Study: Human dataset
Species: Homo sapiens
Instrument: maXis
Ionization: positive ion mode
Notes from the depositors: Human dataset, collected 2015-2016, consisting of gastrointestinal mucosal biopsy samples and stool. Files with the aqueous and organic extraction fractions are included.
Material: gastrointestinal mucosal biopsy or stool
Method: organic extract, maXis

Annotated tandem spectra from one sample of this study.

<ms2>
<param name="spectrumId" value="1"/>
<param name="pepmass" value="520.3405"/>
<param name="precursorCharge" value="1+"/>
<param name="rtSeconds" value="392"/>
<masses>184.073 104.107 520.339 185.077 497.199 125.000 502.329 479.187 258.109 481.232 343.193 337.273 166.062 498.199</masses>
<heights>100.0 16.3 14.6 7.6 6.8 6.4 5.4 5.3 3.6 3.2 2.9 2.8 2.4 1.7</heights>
<label>"" "C5H14NO+" "precursor" "" "" "C2H6O4P+" "C26H49NO6P+ (loss of H2O)" "" "" "" "" "" "" ""</label>
</ms2>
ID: [M+H]+ of LPC 18:2, C26H50NO7P (rule-based lipid annotation).

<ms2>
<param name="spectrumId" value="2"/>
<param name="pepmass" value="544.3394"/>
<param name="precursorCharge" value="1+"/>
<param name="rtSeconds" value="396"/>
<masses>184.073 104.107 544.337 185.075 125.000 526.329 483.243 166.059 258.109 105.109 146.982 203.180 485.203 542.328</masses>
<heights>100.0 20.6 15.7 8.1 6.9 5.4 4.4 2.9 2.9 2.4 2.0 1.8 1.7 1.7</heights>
<label>"" "C5H14NO+" "precursor" "" "C2H6O4P+" "C28H49NO6P+ (loss of H2O)" "" "" "" "" "" "" "" ""</label>
</ms2>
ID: Level 3: LPC 20:4 | C28H50NO7P | [M+H]+.

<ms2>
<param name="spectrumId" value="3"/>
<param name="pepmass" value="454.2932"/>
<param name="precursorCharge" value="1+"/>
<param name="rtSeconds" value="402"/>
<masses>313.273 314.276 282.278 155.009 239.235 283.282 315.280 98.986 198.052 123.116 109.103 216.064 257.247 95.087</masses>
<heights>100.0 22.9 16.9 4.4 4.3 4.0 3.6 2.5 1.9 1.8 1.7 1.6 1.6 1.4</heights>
<label>"C19H37O3+ (loss of C2H8NO4P)" "" "C18H36NO+ (loss of C3H9O6P)" "C3H8O5P+" "C16H31O+" "" "" "" "" "" "" "" "" ""</label>
</ms2>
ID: [M+H]+ of LPE 16:0, C21H44NO7P (rule-based lipid annotation). Branching and the place of the chain on the backbone are not determined.

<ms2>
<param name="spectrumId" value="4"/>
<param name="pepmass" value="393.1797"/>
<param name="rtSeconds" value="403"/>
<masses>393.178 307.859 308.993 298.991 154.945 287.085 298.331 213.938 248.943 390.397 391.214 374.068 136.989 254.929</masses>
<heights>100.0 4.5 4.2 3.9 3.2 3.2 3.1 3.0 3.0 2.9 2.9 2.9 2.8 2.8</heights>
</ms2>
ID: No confident match or formula.

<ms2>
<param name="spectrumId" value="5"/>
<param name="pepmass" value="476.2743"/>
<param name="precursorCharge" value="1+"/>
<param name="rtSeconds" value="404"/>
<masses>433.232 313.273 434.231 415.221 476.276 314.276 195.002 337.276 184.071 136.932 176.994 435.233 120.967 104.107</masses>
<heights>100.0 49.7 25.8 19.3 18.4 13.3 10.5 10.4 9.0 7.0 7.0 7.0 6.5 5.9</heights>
<label>"C19H39NaO7P+ (loss of C2H5N)" "C19H37O3+ (loss of C2H7NNaO4P)" "" "C19H37NaO6P+ (loss of C2H7NO)" "precursor" "" "C3H9NaO6P+" "" "" "" "" "" "C2H2O4P+" ""</label>
</ms2>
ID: Level 3: C21H44NO7P | [M+Na]+ | LPE 16:0 or isomer. The spectrum gives chain length, not branching or attachment site. Class: lysophosphatidylethanolamine.

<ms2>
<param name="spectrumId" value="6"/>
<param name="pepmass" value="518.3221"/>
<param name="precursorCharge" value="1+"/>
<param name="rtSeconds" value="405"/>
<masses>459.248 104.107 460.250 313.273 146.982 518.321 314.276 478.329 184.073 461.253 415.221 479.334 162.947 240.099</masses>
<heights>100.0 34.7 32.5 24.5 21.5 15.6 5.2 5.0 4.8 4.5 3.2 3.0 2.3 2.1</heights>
<label>"C21H41NaO7P+ (loss of C3H9N)" "C5H14NO+" "" "C19H37O3+" "C2H5NaO4P+" "precursor" "" "" "" "" "" "" "" ""</label>
</ms2>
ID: [M+Na]+ of LPC 16:0, C24H50NO7P.

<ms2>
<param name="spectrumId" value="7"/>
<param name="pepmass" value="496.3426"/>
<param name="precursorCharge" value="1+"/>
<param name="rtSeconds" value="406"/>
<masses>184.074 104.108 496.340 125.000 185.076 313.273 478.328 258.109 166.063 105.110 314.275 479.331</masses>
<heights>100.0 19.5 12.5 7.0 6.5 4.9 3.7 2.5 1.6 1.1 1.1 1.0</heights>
<label>"" "C5H14NO+" "precursor" "C2H6O4P+" "" "C19H37O3+ (loss of C5H14NO4P)" "" "" "" "" "" ""</label>
</ms2>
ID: Composition C24H51NO7P+; not identified further. Class: Glycerophospholipids.

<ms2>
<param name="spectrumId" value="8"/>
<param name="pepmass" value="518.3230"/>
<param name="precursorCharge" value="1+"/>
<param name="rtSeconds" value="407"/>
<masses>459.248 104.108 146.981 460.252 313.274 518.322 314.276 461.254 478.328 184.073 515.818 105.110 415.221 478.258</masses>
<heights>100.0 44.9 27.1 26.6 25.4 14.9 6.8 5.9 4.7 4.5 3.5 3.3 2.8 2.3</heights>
<label>"C21H41NaO7P+ (loss of C3H9N)" "C5H14NO+" "C2H5NaO4P+" "" "C19H37O3+" "" "" "" "" "" "" "" "" ""</label>
</ms2>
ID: Composition C24H50NNaO7P+; not identified further. Class: Glycerophospholipids.

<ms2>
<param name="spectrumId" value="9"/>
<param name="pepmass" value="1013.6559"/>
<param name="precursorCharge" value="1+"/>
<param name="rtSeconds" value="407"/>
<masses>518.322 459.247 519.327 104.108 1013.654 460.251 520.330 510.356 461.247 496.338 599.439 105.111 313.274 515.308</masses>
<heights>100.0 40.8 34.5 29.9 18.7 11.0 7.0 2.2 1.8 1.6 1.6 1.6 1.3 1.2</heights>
<label>"" "" "" "C5H14NO+" "precursor" "" "" "" "" "" "" "" "" ""</label>
</ms2>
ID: Composition C48H100N2NaO14P2+; not identified further. Class: Glycerophospholipids.

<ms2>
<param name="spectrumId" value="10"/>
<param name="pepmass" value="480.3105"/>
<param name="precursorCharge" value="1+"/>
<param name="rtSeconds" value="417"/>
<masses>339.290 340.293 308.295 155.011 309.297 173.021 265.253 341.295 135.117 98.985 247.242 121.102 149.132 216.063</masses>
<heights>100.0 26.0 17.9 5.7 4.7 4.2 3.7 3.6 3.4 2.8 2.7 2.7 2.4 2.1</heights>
<label>"C21H39O3+ (loss of C2H8NO4P)" "" "C20H38NO+ (loss of C3H9O6P)" "" "" "" "C18H33O+" "" "C10H15+" "H4O4P+" "C18H31+" "C9H13+" "" ""</label>
</ms2>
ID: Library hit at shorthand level: LPE 18:1 | C23H46NO7P | [M+H]+. Compound class: lysophosphatidylethanolamine.

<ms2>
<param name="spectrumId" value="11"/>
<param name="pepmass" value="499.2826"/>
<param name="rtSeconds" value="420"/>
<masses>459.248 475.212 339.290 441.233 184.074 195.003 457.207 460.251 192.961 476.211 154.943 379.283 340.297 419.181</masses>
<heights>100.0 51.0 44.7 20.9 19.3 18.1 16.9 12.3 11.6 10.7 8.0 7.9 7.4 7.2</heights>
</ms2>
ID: No annotation.

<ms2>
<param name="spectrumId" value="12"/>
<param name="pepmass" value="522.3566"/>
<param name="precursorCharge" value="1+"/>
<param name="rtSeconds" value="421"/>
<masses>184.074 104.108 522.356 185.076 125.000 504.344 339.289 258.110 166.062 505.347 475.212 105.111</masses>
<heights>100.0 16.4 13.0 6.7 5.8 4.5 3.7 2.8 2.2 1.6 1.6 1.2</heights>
<label>"" "C5H14NO+" "precursor" "" "C2H6O4P+" "C26H51NO6P+ (loss of H2O)" "" "" "" "" "" ""</label>
</ms2>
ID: Lipid: LPC 18:1 (C26H52NO7P, [M+H]+). Double-bond position and branching are not determined.

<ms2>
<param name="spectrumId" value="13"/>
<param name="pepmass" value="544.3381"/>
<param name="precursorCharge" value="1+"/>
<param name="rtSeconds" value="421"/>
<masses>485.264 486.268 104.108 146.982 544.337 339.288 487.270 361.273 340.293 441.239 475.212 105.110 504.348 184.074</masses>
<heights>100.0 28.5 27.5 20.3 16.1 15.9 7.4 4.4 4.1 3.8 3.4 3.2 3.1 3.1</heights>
<label>"C23H43NaO7P+ (loss of C3H9N)" "" "C5H14NO+" "C2H5NaO4P+" "precursor" "" "" "" "" "" "" "" "" ""</label>
</ms2>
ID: C26H52NNaO7P+; most likely C26H52NO7P as [M+Na]+. No structure assigned. Class: Glycerophospholipids.

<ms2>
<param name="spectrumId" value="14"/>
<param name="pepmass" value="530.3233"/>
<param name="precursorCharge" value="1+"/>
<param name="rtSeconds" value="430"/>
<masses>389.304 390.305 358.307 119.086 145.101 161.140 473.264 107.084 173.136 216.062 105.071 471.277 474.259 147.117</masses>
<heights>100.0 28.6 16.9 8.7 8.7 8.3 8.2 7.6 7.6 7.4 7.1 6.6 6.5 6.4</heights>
<label>"C25H41O3+ (loss of C2H8NO4P)" "" "C24H40NO+ (loss of C3H9O6P)" "C9H11+" "C11H13+" "" "C24H42O7P+ (loss of C3H7N)" "C8H11+" "" "C5H15NO6P+" "C8H9+" "" "C23H41NO7P+ (loss of C4H8)" "C11H15+"</label>
</ms2>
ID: Level 3: LPE 22:4 | C27H48NO7P | [M+H]+.

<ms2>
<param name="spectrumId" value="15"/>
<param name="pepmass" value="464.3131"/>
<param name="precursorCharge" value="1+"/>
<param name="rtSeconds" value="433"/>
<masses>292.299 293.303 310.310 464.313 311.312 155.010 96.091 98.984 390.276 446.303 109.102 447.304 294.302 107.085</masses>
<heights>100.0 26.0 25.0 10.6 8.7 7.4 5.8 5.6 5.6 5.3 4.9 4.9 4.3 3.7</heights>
<label>"C20H38N+ (loss of C3H9O6P)" "" "C20H40NO+ (loss of C3H7O5P)" "precursor" "" "C3H8O5P+" "" "" "C20H41NO4P+ (loss of C3H6O2)" "C23H45NO5P+ (loss of H2O)" "" "" "" ""</label>
</ms2>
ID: C23H46NO6P, [M+H]+: LPE O-18:2 or an isomer (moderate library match). Class: ether lysophosphatidylethanolamine.

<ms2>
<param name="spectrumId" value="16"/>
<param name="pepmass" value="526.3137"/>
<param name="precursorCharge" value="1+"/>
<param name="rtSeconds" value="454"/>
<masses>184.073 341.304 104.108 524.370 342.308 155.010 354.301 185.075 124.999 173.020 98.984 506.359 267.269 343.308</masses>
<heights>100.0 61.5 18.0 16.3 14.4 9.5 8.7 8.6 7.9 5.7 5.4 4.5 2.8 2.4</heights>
<label>"" "C21H41O3+ (loss of C3H8NO6P)" "C5H14NO+" "" "" "C3H8O5P+" "C21H40NO3+ (loss of C3H9O6P)" "" "C2H6O4P+" "C3H10O6P+" "H4O4P+" "" "" ""</label>
</ms2>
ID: [M+H]+ of LPS 18:0, C24H48NO9P.

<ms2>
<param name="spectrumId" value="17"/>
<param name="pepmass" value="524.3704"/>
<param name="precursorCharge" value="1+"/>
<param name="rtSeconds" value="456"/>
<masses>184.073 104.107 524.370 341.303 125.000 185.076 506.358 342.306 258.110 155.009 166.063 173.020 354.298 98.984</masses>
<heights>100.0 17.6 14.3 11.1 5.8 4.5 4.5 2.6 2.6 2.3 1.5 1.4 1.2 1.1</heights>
<label>"" "C5H14NO+" "precursor" "C21H41O3+ (loss of C5H14NO4P)" "C2H6O4P+" "" "C26H53NO6P+ (loss of H2O)" "" "" "" "" "" "" ""</label>
</ms2>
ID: LPC 18:0, C26H54NO7P, [M+H]+; lysophosphatidylcholine by its class-specific fragments. Branching and the place of the chain on the backbone are not determined.

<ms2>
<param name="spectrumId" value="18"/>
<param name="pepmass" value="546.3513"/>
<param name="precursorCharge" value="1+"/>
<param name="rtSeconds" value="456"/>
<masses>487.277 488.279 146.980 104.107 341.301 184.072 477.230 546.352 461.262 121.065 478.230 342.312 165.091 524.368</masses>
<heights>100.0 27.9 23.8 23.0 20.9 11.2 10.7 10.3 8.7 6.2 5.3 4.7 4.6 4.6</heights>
<label>"C23H45NaO7P+ (loss of C3H9N)" "" "C2H5NaO4P+" "C5H14NO+" "" "" "" "precursor" "" "" "" "" "" ""</label>
</ms2>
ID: Tentative: LPC 18:0 (C26H54NO7P, [M+Na]+). Class: lysophosphatidylcholine.

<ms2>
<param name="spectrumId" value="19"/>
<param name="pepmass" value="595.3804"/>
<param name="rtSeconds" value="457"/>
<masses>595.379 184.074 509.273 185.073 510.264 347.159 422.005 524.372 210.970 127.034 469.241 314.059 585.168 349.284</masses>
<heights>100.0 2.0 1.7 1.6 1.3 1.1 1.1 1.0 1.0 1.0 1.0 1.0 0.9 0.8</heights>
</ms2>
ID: No annotation.

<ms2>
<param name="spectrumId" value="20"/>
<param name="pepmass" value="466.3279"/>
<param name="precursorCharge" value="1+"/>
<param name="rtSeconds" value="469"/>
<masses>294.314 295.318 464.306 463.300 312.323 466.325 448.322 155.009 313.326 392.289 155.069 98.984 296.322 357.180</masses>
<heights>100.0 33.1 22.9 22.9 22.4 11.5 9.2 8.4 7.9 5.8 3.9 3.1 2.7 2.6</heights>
<label>"C20H40N+ (loss of C3H9O6P)" "" "" "" "C20H42NO+ (loss of C3H7O5P)" "precursor" "" "C3H8O5P+" "" "C20H43NO4P+ (loss of C3H6O2)" "" "" "" ""</label>
</ms2>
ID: C23H49NO6P+; most likely C23H48NO6P as [M+H]+. No structure assigned. Class: Glycerophospholipids.
Ranked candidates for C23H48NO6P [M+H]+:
  CCCCCCCCC=CCCCCCCCCNCCOP(=O)(O)OCC(O)CO (in silico), p=9%
  not listed, p=91%

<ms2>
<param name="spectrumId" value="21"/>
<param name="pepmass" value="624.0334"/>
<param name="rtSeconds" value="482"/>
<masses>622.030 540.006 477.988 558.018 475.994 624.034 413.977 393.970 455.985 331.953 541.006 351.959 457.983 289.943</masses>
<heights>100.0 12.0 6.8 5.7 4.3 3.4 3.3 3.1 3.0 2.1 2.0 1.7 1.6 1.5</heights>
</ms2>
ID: No confident match or formula.

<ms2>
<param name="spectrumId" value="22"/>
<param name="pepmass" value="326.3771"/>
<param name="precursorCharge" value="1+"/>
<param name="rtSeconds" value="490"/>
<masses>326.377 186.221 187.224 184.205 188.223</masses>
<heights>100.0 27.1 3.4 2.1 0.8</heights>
<label>"precursor" "C12H28N+ (loss of C10H20)" "" "C12H26N+ (loss of C10H22)" ""</label>
</ms2>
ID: Didecyl-dimethylammonium, CCCCCCCCCC[N+](C)(C)CCCCCCCCCC or a close isomer (C22H48N, [M]+). Class: Organonitrogen compounds.
Ranked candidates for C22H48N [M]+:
  Didecyl-dimethylammonium, CCCCCCCCCC[N+](C)(C)CCCCCCCCCC, p=48%
  not listed, p=52%

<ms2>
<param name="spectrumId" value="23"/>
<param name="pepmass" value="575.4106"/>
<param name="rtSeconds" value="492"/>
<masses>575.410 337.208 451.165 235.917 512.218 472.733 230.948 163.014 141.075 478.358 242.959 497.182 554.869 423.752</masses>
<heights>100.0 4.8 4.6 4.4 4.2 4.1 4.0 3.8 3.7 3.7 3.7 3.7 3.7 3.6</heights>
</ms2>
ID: No annotation.

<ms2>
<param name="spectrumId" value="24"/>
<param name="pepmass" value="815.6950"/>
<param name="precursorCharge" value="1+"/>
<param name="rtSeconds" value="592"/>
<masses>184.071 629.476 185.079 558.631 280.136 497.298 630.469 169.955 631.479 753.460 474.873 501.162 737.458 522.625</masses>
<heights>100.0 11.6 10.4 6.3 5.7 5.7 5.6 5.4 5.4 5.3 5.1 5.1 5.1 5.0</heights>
<label>"" "" "" "" "" "" "" "" "C34H68N2O6P+ (loss of C13H28)" "" "" "" "" ""</label>
</ms2>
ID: Fragments are those of a sphingomyelin. Mass fits SM 42:1;O2, C47H95N2O6P, as [M+H]+. Only the total of carbons and double bonds is known.

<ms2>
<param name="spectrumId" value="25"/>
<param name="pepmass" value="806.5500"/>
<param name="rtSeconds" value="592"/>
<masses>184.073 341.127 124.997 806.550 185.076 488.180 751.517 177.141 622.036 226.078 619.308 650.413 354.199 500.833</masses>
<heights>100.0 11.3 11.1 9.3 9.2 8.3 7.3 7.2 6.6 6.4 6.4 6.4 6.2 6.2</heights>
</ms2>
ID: No annotation.

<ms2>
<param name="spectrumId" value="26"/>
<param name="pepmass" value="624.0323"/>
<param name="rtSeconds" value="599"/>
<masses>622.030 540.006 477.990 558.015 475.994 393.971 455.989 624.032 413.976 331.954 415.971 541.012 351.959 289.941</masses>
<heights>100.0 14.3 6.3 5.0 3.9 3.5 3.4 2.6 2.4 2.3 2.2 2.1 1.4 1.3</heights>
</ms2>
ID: No annotation.

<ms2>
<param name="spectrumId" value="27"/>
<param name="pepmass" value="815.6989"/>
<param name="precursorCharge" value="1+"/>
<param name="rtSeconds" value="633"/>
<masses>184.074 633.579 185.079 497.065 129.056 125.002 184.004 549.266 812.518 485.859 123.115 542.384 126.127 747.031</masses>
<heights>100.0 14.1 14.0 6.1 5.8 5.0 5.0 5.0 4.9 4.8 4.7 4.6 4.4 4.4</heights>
<label>"" "" "" "" "" "" "" "" "" "" "" "" "C8H16N+" ""</label>
</ms2>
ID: [M+H]+ of SM 42:1;O2, C47H95N2O6P (rule-based lipid annotation). Only the total of carbons and double bonds is known.

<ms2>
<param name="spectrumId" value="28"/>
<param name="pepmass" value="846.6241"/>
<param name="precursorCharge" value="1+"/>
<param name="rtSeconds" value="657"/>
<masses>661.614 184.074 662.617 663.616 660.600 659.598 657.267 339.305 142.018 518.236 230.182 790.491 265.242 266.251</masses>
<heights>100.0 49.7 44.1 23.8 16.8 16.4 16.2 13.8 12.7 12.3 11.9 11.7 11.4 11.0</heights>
<label>"C43H81O4+ (loss of C3H8NO6P)" "" "" "" "C39H83NO4P+ (loss of C7H6O6)" "C43H79O4+ (loss of C3H10NO6P)" "" "C25H39+" "" "" "" "" "" ""</label>
</ms2>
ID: Lipid: PS 40:1 (C46H88NO10P, [M+H]+). Only the total of carbons and double bonds is known.

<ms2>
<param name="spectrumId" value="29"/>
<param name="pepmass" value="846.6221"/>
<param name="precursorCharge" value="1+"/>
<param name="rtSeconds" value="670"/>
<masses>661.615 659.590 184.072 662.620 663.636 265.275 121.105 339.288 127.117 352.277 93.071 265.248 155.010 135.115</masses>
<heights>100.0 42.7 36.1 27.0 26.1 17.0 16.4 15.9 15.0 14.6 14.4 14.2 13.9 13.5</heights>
<label>"C43H81O4+ (loss of C3H8NO6P)" "" "" "" "" "" "" "C21H39O3+" "" "" "C7H9+" "" "C3H8O5P+" ""</label>
</ms2>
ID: Fragments are those of a phosphatidylserine. Mass fits PS 40:1, C46H88NO10P, as [M+H]+.

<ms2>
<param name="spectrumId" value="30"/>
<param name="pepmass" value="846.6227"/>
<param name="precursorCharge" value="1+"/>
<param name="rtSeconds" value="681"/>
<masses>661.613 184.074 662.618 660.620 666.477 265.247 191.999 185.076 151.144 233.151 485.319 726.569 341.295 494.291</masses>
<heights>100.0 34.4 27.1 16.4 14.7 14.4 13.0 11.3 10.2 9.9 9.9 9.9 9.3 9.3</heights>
<label>"C43H81O4+ (loss of C3H8NO6P)" "" "" "" "" "" "" "" "" "" "C23H50O8P+" "C45H76NO6+ (loss of CH13O4P)" "" ""</label>
</ms2>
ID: [M+H]+ of PS 40:1, C46H88NO10P (rule-based lipid annotation). Only the total of carbons and double bonds is known.

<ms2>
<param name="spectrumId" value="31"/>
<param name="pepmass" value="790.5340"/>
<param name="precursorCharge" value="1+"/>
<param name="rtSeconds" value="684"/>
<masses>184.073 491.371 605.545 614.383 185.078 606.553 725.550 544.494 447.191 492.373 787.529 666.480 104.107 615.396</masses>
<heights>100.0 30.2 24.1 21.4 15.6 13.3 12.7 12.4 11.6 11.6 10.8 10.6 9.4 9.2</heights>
<label>"" "C30H51O5+" "" "C32H57NO8P+ (loss of C13H20)" "" "" "" "C32H66NO5+" "C24H32O6P+" "" "" "C38H69NO6P+ (loss of C7H8O2)" "C5H14NO+" "C33H60O8P+ (loss of C12H17N)"</label>
</ms2>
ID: Best ion formula, uncertain: C45H77NO8P+. Class: Glycerophospholipids.

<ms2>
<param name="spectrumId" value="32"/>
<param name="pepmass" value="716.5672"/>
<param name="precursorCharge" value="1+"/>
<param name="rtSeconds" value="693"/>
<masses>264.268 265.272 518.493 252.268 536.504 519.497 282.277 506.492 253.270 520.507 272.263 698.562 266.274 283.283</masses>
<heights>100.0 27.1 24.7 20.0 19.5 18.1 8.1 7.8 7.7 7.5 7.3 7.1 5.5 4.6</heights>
<label>"C18H34N+" "" "C34H64NO2+ (loss of C6H14O7)" "C17H34N+" "C34H66NO3+ (loss of C6H12O6)" "" "C18H36NO+" "C33H64NO2+" "" "C34H66NO2+ (loss of C6H12O7)" "" "" "" ""</label>
</ms2>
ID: C40H78NO9+; most likely C40H77NO9 as [M+H]+. No structure assigned. Class: Sphingolipids.

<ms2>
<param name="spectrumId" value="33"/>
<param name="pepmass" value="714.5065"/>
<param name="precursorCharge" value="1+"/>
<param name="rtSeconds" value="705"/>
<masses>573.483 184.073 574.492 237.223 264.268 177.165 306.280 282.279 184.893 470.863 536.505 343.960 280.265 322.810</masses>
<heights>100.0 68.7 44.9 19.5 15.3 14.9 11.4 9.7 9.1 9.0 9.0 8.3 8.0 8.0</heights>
<label>"C37H65O4+ (loss of C2H8NO4P)" "" "C33H69NO4P+ (loss of C6H4O4)" "" "C18H34N+" "" "C20H36NO+" "C18H36NO+" "" "" "C34H66NO3+ (loss of C5H7O5P)" "" "" ""</label>
</ms2>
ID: Composition C39H73NO8P+; not identified further. Class: Glycerophospholipids.
